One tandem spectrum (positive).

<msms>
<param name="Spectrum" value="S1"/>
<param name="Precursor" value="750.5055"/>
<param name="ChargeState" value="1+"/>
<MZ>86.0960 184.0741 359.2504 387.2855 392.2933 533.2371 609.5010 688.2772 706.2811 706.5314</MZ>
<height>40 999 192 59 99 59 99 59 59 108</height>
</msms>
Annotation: Composition C40H74NNaO8P+; not identified further. Another ion of the same compound would help confirm this. Confidence 0.95. Retention 121 s.

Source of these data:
Organism: Haliotis discus hannai
MS platform: ABI Sciex 5600 TripleTOF
This injection: method: positive ion mode, HILIC; material: hepatopancreas; treatment: 31 °C acute heat for 3 hours; acclimation: 30 °C for 62 days; chromatography: HILIC; Acquity UPLC BEH Amide (100 x 2.1mm, 1.7µm); heat exposure: group H exposure to 31°C for 3hours
Data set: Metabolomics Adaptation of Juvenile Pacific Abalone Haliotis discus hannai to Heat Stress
